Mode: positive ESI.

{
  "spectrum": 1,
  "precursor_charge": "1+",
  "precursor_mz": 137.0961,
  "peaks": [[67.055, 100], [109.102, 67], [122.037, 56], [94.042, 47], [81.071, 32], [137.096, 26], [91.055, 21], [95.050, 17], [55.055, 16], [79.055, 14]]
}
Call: Ion C9H13O+, likely [M+H]+ of C9H12O; structure open. CE 27.5.
Peaks: 137.096 C9H13O+ (precursor); 109.102 C8H13+ (loss of CO); 95.050 C6H7O+ (loss of C3H6); 94.042 C6H6O+•; 91.055 C7H7+ (loss of C2H6O); 81.071 C6H9+ (loss of C3H4O); 79.055 C6H7+ (loss of C3H6O); 67.055 C5H7+ (loss of C4H6O); 55.055 C4H7+ (loss of C5H6O)
Chance of each structure for C9H12O [M+H]+: Mesitol, Cc1cc(C)c(O)c(C)c1, p=40%; 2,4,4-trimethylcyclohexa-2,5-dien-1-one, CC1=CC(C)(C)C=CC1=O, p=20%; 2,3,6-Trimethylphenol, Cc1ccc(C)c(O)c1C, p=6%; 3,4,5-trimethylphenol, Cc1cc(O)cc(C)c1C, p=5%; 2,3,5-trimethylphenol, Cc1cc(C)c(C)c(O)c1, p=4%; none of these, p=25%

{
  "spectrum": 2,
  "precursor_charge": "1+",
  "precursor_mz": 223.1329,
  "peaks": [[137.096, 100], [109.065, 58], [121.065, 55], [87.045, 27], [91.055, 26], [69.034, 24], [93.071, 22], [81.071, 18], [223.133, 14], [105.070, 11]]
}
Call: Ion C13H19O3+, likely [M+H]+ of C13H18O3; structure open. CE 27.5.
Peaks: 223.133 C13H19O3+ (precursor); 137.096 C9H13O+ (loss of C4H6O2); 121.065 C8H9O+; 109.065 C7H9O+; 105.070 C8H9+; 93.071 C7H9+; 91.055 C7H7+; 87.045 C4H7O2+; 81.071 C6H9+; 69.034 C4H5O+

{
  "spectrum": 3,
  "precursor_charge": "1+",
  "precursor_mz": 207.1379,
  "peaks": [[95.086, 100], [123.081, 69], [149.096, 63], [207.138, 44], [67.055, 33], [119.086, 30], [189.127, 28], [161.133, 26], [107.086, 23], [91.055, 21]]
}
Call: Ion formula C13H19O2+; adduct and structure open. CE 27.5.
Peaks: 207.138 C13H19O2+ (precursor); 189.127 C13H17O+ (loss of H2O); 161.133 C12H17+ (loss of CH2O2); 149.096 C10H13O+ (loss of C3H6O); 123.081 C8H11O+ (loss of C5H8O); 119.086 C9H11+ (loss of C4H8O2); 107.086 C8H11+; 95.086 C7H11+; 91.055 C7H7+; 67.055 C5H7+
Chance of each structure for C13H18O2 [M+H]+: 4-Oxo-b-ionone, CC(=O)C=CC1=C(C)C(=O)CCC1(C)C, p=8%; 3,5,5-trimethyl-4-[(E)-3-oxobut-1-enyl]cyclohex-2-en-1-one, CC(=O)C=CC1C(C)=CC(=O)CC1(C)C, p=5%; none of these, p=87%

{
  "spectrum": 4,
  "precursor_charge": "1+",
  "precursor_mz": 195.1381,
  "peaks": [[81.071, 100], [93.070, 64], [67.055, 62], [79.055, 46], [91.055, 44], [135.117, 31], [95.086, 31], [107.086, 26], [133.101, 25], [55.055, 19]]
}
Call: Ion formula C12H19O2+; adduct and structure open. CE 27.5.
Peaks: 135.117 C10H15+ (loss of C2H4O2); 133.101 C10H13+ (loss of C2H6O2); 107.086 C8H11+ (loss of C4H8O2); 95.086 C7H11+; 93.070 C7H9+; 91.055 C7H7+; 81.071 C6H9+; 79.055 C6H7+; 67.055 C5H7+; 55.055 C4H7+

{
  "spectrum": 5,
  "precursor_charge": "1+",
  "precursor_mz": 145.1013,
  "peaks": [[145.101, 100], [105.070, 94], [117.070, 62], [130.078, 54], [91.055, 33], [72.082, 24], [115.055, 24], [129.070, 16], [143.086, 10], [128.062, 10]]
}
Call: Ion formula C11H13+; adduct and structure open. CE 27.5.
Peaks: 145.101 C11H13+ (precursor); 130.078 C10H10+•; 129.070 C10H9+ (loss of CH4); 117.070 C9H9+ (loss of C2H4); 115.055 C9H7+ (loss of C2H6); 105.070 C8H9+ (loss of C3H4); 91.055 C7H7+ (loss of C4H6)

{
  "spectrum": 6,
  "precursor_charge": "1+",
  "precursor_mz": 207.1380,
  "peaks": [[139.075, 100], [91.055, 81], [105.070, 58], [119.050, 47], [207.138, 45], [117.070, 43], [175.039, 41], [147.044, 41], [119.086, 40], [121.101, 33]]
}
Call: Ion formula C13H19O2+; adduct and structure open. CE 27.5.
Peaks: 207.138 C13H19O2+ (precursor); 139.075 C8H11O2+ (loss of C5H8); 121.101 C9H13+ (loss of C4H6O2); 119.086 C9H11+ (loss of C4H8O2); 119.050 C8H7O+ (loss of C5H12O); 117.070 C9H9+ (loss of C4H10O2); 105.070 C8H9+; 91.055 C7H7+

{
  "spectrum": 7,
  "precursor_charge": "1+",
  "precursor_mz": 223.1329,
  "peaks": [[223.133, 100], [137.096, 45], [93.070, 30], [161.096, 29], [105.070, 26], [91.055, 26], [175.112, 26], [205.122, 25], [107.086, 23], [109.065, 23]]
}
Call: Ion C13H19O3+, likely [M+H]+ of C13H18O3; structure open. CE 27.5.
Peaks: 223.133 C13H19O3+ (precursor); 205.122 C13H17O2+ (loss of H2O); 175.112 C12H15O+ (loss of CH4O2); 161.096 C11H13O+ (loss of C2H6O2); 137.096 C9H13O+ (loss of C4H6O2); 109.065 C7H9O+; 107.086 C8H11+; 105.070 C8H9+; 93.070 C7H9+; 91.055 C7H7+

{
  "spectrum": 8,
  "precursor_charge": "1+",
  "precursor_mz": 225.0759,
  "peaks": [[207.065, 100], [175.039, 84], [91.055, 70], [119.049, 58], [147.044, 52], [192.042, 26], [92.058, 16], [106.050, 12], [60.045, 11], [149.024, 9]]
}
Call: [M+H]+, C11H12O5, COc1cc(C=CC(=O)O)cc(OC)c1O, Sinapic acid [level 2]. (Phenylpropanoids and polyketides / Cinnamic acids and derivatives). CE 27.5.
Peaks: 207.065 C11H11O4+ (loss of H2O); 192.042 C10H8O4+•; 175.039 C10H7O3+ (loss of CH6O2); 149.024 C8H5O3+ (loss of C3H8O2); 147.044 C9H7O2+ coumaroyl acylium; 119.049 C8H7O+; 91.055 C7H7+ benzyl/tropylium

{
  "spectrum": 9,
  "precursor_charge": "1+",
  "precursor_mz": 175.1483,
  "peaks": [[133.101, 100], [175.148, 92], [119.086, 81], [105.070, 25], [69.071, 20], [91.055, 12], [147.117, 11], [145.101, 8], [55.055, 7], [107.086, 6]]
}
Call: Ion formula C13H19+; adduct and structure open. CE 27.5.
Peaks: 175.148 C13H19+ (precursor); 147.117 C11H15+ (loss of C2H4); 145.101 C11H13+ (loss of C2H6); 133.101 C10H13+ (loss of C3H6); 119.086 C9H11+ (loss of C4H8); 107.086 C8H11+ (loss of C5H8); 105.070 C8H9+ (loss of C5H10); 91.055 C7H7+ (loss of C6H12); 69.071 C5H9+; 55.055 C4H7+
Chance of each structure for C13H20O [M+H-H2O]+: 2,5,5-trimethyl-1,3,6,7-tetrahydronaphthalen-2-ol, CC1(O)CC=C2C(=CCCC2(C)C)C1, p=12%; CC1=CC2=CC(O)CC(C)(C)C2CC1 (in silico), p=3%; none of these, p=85%

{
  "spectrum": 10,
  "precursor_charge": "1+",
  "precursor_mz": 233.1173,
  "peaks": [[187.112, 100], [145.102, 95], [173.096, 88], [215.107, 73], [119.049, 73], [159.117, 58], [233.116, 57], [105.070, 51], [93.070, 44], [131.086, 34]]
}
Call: Ion formula C14H17O3+; adduct and structure open. CE 27.5.
Peaks: 233.116 C14H17O3+ (precursor); 215.107 C14H15O2+ (loss of H2O); 187.112 C13H15O+ (loss of CH2O2); 173.096 C12H13O+ (loss of C2H4O2); 159.117 C12H15+ (loss of C2H2O3); 145.102 C11H13+ (loss of C3H4O3); 131.086 C10H11+; 119.049 C8H7O+; 105.070 C8H9+; 93.070 C7H9+

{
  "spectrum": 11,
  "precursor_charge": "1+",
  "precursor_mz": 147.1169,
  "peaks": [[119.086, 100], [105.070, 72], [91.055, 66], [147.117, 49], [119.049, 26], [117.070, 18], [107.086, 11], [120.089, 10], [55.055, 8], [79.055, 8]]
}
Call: Ion formula C11H15+; adduct and structure open. CE 27.5.
Peaks: 147.117 C11H15+ (precursor); 119.086 C9H11+ (loss of C2H4); 117.070 C9H9+ (loss of C2H6); 107.086 C8H11+ (loss of C3H4); 105.070 C8H9+ (loss of C3H6); 91.055 C7H7+ (loss of C4H8); 79.055 C6H7+ (loss of C5H8); 55.055 C4H7+ (loss of C7H8)

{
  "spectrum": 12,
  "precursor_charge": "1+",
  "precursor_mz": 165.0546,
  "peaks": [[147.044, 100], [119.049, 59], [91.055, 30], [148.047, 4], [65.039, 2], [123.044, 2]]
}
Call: Ion formula C9H9O3+; adduct and structure open. Class: Cinnamic acids and derivatives. CE 27.5.
Peaks: 147.044 C9H7O2+ (loss of H2O); 119.049 C8H7O+ (loss of CH2O2); 91.055 C7H7+ (loss of C2H2O3)

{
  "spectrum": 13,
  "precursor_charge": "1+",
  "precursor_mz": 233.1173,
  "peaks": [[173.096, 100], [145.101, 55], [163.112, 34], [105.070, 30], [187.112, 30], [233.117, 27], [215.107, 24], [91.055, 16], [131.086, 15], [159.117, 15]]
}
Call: Ion formula C14H17O3+; adduct and structure open. CE 27.5.
Peaks: 233.117 C14H17O3+ (precursor); 215.107 C14H15O2+ (loss of H2O); 187.112 C13H15O+ (loss of CH2O2); 173.096 C12H13O+ (loss of C2H4O2); 163.112 C11H15O+ (loss of C3H2O2); 159.117 C12H15+ (loss of C2H2O3); 145.101 C11H13+ (loss of C3H4O3); 131.086 C10H11+; 105.070 C8H9+; 91.055 C7H7+

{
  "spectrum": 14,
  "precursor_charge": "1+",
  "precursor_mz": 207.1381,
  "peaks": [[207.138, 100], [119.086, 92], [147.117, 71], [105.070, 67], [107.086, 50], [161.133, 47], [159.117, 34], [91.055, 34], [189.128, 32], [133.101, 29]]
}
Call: Ion formula C13H19O2+; adduct and structure open. CE 27.5.
Peaks: 207.138 C13H19O2+ (precursor); 189.128 C13H17O+ (loss of H2O); 161.133 C12H17+ (loss of CH2O2); 159.117 C12H15+ (loss of CH4O2); 147.117 C11H15+ (loss of C2H4O2); 133.101 C10H13+ (loss of C3H6O2); 119.086 C9H11+ (loss of C4H8O2); 107.086 C8H11+; 105.070 C8H9+; 91.055 C7H7+

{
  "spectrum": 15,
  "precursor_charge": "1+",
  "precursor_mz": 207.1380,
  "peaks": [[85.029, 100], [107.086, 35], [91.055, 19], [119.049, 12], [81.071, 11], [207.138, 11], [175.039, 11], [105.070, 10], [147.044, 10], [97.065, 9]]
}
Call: Ion formula C13H19O2+; adduct and structure open. CE 27.5.
Peaks: 207.138 C13H19O2+ (precursor); 119.049 C8H7O+ (loss of C5H12O); 107.086 C8H11+; 105.070 C8H9+; 97.065 C6H9O+; 91.055 C7H7+; 85.029 C4H5O2+; 81.071 C6H9+

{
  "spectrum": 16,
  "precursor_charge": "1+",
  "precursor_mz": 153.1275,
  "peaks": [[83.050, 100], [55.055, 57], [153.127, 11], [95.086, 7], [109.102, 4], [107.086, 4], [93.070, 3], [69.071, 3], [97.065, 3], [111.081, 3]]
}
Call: Ion formula C10H17O+; adduct and structure open. CE 27.5.
Peaks: 153.127 C10H17O+ (precursor); 95.086 C7H11+ (loss of C3H6O); 83.050 C5H7O+ (loss of C5H10); 55.055 C4H7+ (loss of C6H10O)

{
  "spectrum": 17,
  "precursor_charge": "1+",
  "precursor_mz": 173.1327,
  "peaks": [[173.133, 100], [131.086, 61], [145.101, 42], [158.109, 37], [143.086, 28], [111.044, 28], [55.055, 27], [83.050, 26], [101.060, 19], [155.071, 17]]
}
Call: Ion formula C13H17+; adduct and structure open. CE 27.5.
Peaks: 173.133 C13H17+ (precursor); 158.109 C12H14+•; 145.101 C11H13+ (loss of C2H4); 143.086 C11H11+ (loss of C2H6); 131.086 C10H11+ (loss of C3H6); 55.055 C4H7+
Chance of each structure: 1,1,6-Trimethyl-1,2-dihydronaphthalene, Cc1ccc2c(c1)C=CCC2(C)C as [M+H]+, p=19%; 4,6,7-trimethyl-1,2,3,4-tetrahydronaphthalen-1-ol, Cc1cc2c(cc1C)C(O)CCC2C as [M+H-H2O]+, p=9%; 2,2,4,7-tetramethyl-1,3-dihydroinden-1-ol, Cc1ccc(C)c2c1CC(C)(C)C2O as [M+H-H2O]+, p=5%; none of these, p=67%

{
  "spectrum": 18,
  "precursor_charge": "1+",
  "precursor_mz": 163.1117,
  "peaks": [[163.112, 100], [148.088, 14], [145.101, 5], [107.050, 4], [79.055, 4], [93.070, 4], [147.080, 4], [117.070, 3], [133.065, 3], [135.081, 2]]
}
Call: Ion formula C11H15O+; adduct and structure open. CE 27.5.
Peaks: 163.112 C11H15O+ (precursor); 148.088 C10H12O+•; 147.080 C10H11O+ (loss of CH4); 145.101 C11H13+ (loss of H2O); 135.081 C9H11O+ (loss of C2H4); 133.065 C9H9O+ (loss of C2H6); 117.070 C9H9+ (loss of C2H6O); 107.050 C7H7O+ (loss of C4H8); 93.070 C7H9+ (loss of C4H6O); 79.055 C6H7+ (loss of C5H8O)

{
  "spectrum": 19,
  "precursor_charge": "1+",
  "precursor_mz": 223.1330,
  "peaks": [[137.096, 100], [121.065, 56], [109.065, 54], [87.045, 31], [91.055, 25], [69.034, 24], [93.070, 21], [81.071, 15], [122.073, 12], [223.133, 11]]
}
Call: Ion C13H19O3+, likely [M+H]+ of C13H18O3; structure open. CE 27.5.
Peaks: 223.133 C13H19O3+ (precursor); 137.096 C9H13O+ (loss of C4H6O2); 122.073 C8H10O+•; 121.065 C8H9O+; 109.065 C7H9O+; 93.070 C7H9+; 91.055 C7H7+; 87.045 C4H7O2+; 81.071 C6H9+; 69.034 C4H5O+

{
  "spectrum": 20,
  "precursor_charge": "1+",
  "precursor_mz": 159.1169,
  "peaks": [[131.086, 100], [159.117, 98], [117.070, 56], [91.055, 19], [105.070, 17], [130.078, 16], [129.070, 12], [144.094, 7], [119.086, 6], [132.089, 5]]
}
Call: Ion formula C12H15+; adduct and structure open. CE 27.5.
Peaks: 159.117 C12H15+ (precursor); 131.086 C10H11+ (loss of C2H4); 130.078 C10H10+•; 129.070 C10H9+ (loss of C2H6); 119.086 C9H11+ (loss of C3H4); 117.070 C9H9+ (loss of C3H6); 105.070 C8H9+ (loss of C4H6); 91.055 C7H7+ (loss of C5H8)

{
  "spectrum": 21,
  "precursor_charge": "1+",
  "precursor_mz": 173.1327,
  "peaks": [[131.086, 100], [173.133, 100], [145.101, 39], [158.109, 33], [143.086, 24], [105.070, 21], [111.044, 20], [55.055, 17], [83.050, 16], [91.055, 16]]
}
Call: Ion formula C13H17+; adduct and structure open. CE 27.5.
Peaks: 173.133 C13H17+ (precursor); 158.109 C12H14+•; 145.101 C11H13+ (loss of C2H4); 143.086 C11H11+ (loss of C2H6); 131.086 C10H11+ (loss of C3H6); 105.070 C8H9+ (loss of C5H8); 91.055 C7H7+ (loss of C6H10); 55.055 C4H7+

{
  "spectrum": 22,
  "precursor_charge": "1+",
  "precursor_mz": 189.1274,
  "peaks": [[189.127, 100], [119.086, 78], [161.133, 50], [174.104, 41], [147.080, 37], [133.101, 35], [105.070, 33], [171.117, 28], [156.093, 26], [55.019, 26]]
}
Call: Ion formula C13H17O+; adduct and structure open. CE 27.5.
Peaks: 189.127 C13H17O+ (precursor); 174.104 C12H14O+•; 171.117 C13H15+ (loss of H2O); 161.133 C12H17+ (loss of CO); 156.093 C12H12+•; 147.080 C10H11O+ (loss of C3H6); 133.101 C10H13+ (loss of C3H4O); 119.086 C9H11+ (loss of C4H6O); 105.070 C8H9+ (loss of C5H8O); 55.019 C3H3O+

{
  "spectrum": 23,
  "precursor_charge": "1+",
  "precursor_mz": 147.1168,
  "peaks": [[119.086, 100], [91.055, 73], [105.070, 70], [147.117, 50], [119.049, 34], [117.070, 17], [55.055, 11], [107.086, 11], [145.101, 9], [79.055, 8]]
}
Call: Ion formula C11H15+; adduct and structure open. CE 27.5.
Peaks: 147.117 C11H15+ (precursor); 119.086 C9H11+ (loss of C2H4); 117.070 C9H9+ (loss of C2H6); 107.086 C8H11+ (loss of C3H4); 105.070 C8H9+ (loss of C3H6); 91.055 C7H7+ (loss of C4H8); 79.055 C6H7+ (loss of C5H8); 55.055 C4H7+ (loss of C7H8)

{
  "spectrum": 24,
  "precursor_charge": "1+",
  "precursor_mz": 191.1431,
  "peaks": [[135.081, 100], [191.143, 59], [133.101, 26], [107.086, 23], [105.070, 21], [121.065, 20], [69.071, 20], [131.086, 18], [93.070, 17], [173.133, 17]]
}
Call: Ion formula C13H19O+; adduct and structure open. CE 27.5.
Peaks: 191.143 C13H19O+ (precursor); 173.133 C13H17+ (loss of H2O); 135.081 C9H11O+ (loss of C4H8); 133.101 C10H13+ (loss of C3H6O); 131.086 C10H11+ (loss of C3H8O); 121.065 C8H9O+ (loss of C5H10); 107.086 C8H11+ (loss of C5H8O); 105.070 C8H9+ (loss of C5H10O); 93.070 C7H9+ (loss of C6H10O); 69.071 C5H9+

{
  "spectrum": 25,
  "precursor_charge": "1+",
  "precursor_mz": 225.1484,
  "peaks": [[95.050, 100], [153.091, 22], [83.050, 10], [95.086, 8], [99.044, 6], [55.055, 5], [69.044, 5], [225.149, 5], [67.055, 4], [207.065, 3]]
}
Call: Ion formula C13H21O3+; adduct and structure open. CE 27.5.
Peaks: 225.149 C13H21O3+ (precursor); 153.091 C9H13O2+ (loss of C4H8O); 99.044 C5H7O2+; 95.086 C7H11+; 95.050 C6H7O+; 83.050 C5H7O+; 55.055 C4H7+

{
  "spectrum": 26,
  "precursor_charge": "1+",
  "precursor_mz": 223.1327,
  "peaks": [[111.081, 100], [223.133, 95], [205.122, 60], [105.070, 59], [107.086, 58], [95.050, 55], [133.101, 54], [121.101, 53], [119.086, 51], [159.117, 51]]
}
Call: Ion C13H19O3+, likely [M+H]+ of C13H18O3; structure open. CE 27.5.
Peaks: 223.133 C13H19O3+ (precursor); 205.122 C13H17O2+ (loss of H2O); 159.117 C12H15+ (loss of CH2O2 + H2O); 133.101 C10H13+ (loss of C3H6O3); 121.101 C9H13+; 119.086 C9H11+; 111.081 C7H11O+; 107.086 C8H11+; 105.070 C8H9+; 95.050 C6H7O+

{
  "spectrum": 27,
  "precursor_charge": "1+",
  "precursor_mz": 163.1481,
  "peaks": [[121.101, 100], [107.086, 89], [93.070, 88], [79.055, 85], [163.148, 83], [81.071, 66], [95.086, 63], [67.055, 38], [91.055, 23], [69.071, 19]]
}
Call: Ion formula C12H19+; adduct and structure open. CE 27.5.
Peaks: 163.148 C12H19+ (precursor); 121.101 C9H13+ (loss of C3H6); 107.086 C8H11+ (loss of C4H8); 95.086 C7H11+ (loss of C5H8); 93.070 C7H9+ (loss of C5H10); 91.055 C7H7+ (loss of C5H12); 81.071 C6H9+ (loss of C6H10); 79.055 C6H7+ (loss of C6H12); 69.071 C5H9+ (loss of C7H10); 67.055 C5H7+ (loss of C7H12)

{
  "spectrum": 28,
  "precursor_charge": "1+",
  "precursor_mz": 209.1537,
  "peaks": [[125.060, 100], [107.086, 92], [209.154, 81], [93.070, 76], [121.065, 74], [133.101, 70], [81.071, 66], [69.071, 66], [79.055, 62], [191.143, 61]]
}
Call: Ion formula C13H21O2+; adduct and structure open. CE 27.5.
Peaks: 209.154 C13H21O2+ (precursor); 191.143 C13H19O+ (loss of H2O); 133.101 C10H13+ (loss of C3H8O2); 125.060 C7H9O2+ (loss of C6H12); 121.065 C8H9O+ (loss of C5H12O); 107.086 C8H11+; 93.070 C7H9+; 81.071 C6H9+; 79.055 C6H7+; 69.071 C5H9+

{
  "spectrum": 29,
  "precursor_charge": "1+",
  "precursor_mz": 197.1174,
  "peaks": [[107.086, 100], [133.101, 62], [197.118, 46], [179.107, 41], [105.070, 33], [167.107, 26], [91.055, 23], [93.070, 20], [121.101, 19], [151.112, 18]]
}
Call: C11H16O3, [M+H]+: Loliolide or an isomer (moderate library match). C1(C)(C)CC(O)CC2(C)OC(=O)C=C12. (Organoheterocyclic compounds > Benzofurans). CE 27.5.
Peaks: 197.118 C11H17O3+ (precursor); 179.107 C11H15O2+ (loss of H2O); 151.112 C10H15O+ (loss of CH2O2); 133.101 C10H13+ (loss of CH2O2 + H2O); 107.086 C8H11+ (loss of C3H6O3); 105.070 C8H9+ (loss of C3H8O3); 93.070 C7H9+; 91.055 C7H7+

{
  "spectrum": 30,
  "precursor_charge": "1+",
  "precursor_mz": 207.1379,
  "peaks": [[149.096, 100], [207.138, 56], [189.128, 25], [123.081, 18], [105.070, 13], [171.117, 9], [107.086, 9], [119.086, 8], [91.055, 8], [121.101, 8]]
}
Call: Ion formula C13H19O2+; adduct and structure open. CE 27.5.
Peaks: 207.138 C13H19O2+ (precursor); 189.128 C13H17O+ (loss of H2O); 171.117 C13H15+ (loss of 2 H2O); 149.096 C10H13O+ (loss of C3H6O); 123.081 C8H11O+ (loss of C5H8O); 121.101 C9H13+ (loss of C4H6O2); 119.086 C9H11+ (loss of C4H8O2); 107.086 C8H11+; 105.070 C8H9+; 91.055 C7H7+

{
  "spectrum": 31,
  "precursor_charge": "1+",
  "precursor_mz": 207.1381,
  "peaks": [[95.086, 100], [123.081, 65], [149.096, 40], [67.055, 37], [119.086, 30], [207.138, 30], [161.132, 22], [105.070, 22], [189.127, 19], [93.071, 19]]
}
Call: Ion formula C13H19O2+; adduct and structure open. CE 27.5.
Peaks: 207.138 C13H19O2+ (precursor); 189.127 C13H17O+ (loss of H2O); 161.132 C12H17+ (loss of CH2O2); 149.096 C10H13O+ (loss of C3H6O); 123.081 C8H11O+ (loss of C5H8O); 119.086 C9H11+ (loss of C4H8O2); 105.070 C8H9+; 95.086 C7H11+; 93.071 C7H9+; 67.055 C5H7+
Chance of each structure for C13H18O2 [M+H]+: 4-Oxo-b-ionone, CC(=O)C=CC1=C(C)C(=O)CCC1(C)C, p=8%; 3,5,5-trimethyl-4-[(E)-3-oxobut-1-enyl]cyclohex-2-en-1-one, CC(=O)C=CC1C(C)=CC(=O)CC1(C)C, p=5%; none of these, p=87%

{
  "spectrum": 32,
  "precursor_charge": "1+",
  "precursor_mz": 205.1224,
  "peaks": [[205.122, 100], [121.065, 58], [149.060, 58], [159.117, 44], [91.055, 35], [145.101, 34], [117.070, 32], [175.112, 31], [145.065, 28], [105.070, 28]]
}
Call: Ion formula C13H17O2+; adduct and structure open. CE 27.5.
Peaks: 205.122 C13H17O2+ (precursor); 175.112 C12H15O+ (loss of CH2O); 159.117 C12H15+ (loss of CH2O2); 149.060 C9H9O2+ (loss of C4H8); 145.101 C11H13+ (loss of C2H4O2); 145.065 C10H9O+ (loss of C3H8O); 121.065 C8H9O+ (loss of C5H8O); 117.070 C9H9+ (loss of C4H8O2); 105.070 C8H9+; 91.055 C7H7+

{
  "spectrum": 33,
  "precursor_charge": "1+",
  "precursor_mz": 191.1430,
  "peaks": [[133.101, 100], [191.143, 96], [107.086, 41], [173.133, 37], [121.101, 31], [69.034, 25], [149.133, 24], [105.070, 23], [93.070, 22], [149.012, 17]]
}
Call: Ion formula C13H19O+; adduct and structure open. CE 27.5.
Peaks: 191.143 C13H19O+ (precursor); 173.133 C13H17+ (loss of H2O); 149.133 C11H17+ (loss of C2H2O); 133.101 C10H13+ (loss of C3H6O); 121.101 C9H13+ (loss of C4H6O); 107.086 C8H11+ (loss of C5H8O); 105.070 C8H9+ (loss of C5H10O); 93.070 C7H9+ (loss of C6H10O); 69.034 C4H5O+

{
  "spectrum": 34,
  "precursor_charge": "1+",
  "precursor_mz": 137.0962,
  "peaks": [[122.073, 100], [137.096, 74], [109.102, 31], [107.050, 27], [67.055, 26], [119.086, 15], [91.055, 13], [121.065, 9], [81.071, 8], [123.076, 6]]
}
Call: Ion formula C9H13O+; adduct and structure open. CE 27.5.
Peaks: 137.096 C9H13O+ (precursor); 122.073 C8H10O+•; 121.065 C8H9O+ (loss of CH4); 119.086 C9H11+ (loss of H2O); 109.102 C8H13+ (loss of CO); 107.050 C7H7O+ (loss of C2H6); 91.055 C7H7+ (loss of C2H6O); 81.071 C6H9+ (loss of C3H4O); 67.055 C5H7+ (loss of C4H6O)

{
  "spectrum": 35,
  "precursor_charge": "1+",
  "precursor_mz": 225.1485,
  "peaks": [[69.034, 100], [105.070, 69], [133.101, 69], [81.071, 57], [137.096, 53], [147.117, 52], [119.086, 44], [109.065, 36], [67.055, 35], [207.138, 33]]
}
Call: Ion C13H21O3+, likely [M+H]+ of C13H20O3; structure open. CE 27.5.
Peaks: 207.138 C13H19O2+ (loss of H2O); 147.117 C11H15+ (loss of C2H6O3); 137.096 C9H13O+ (loss of C4H8O2); 133.101 C10H13+ (loss of C3H8O3); 119.086 C9H11+; 109.065 C7H9O+; 105.070 C8H9+; 81.071 C6H9+; 69.034 C4H5O+; 67.055 C5H7+

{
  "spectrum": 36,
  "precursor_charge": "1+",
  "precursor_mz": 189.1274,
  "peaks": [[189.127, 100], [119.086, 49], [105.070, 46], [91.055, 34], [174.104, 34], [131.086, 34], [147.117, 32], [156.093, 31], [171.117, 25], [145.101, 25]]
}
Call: Ion formula C13H17O+; adduct and structure open. CE 27.5.
Peaks: 189.127 C13H17O+ (precursor); 174.104 C12H14O+•; 171.117 C13H15+ (loss of H2O); 156.093 C12H12+•; 147.117 C11H15+ (loss of C2H2O); 145.101 C11H13+ (loss of C2H4O); 131.086 C10H11+ (loss of C3H6O); 119.086 C9H11+ (loss of C4H6O); 105.070 C8H9+ (loss of C5H8O); 91.055 C7H7+ (loss of C6H10O)

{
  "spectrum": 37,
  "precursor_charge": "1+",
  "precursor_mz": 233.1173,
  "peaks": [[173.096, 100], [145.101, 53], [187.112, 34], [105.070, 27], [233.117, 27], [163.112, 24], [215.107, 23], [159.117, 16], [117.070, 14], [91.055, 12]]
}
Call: Ion formula C14H17O3+; adduct and structure open. CE 27.5.
Peaks: 233.117 C14H17O3+ (precursor); 215.107 C14H15O2+ (loss of H2O); 187.112 C13H15O+ (loss of CH2O2); 173.096 C12H13O+ (loss of C2H4O2); 163.112 C11H15O+ (loss of C3H2O2); 159.117 C12H15+ (loss of C2H2O3); 145.101 C11H13+ (loss of C3H4O3); 117.070 C9H9+; 105.070 C8H9+; 91.055 C7H7+

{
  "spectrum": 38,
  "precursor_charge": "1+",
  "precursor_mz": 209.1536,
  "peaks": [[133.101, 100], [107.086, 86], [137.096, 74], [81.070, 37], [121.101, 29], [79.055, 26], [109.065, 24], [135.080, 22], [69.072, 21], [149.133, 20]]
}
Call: Ion formula C13H21O2+; adduct and structure open. CE 27.5.
Peaks: 149.133 C11H17+ (loss of C2H4O2); 137.096 C9H13O+ (loss of C4H8O); 135.080 C9H11O+ (loss of C4H10O); 133.101 C10H13+ (loss of C3H8O2); 121.101 C9H13+ (loss of C4H8O2); 109.065 C7H9O+; 107.086 C8H11+; 81.070 C6H9+; 79.055 C6H7+
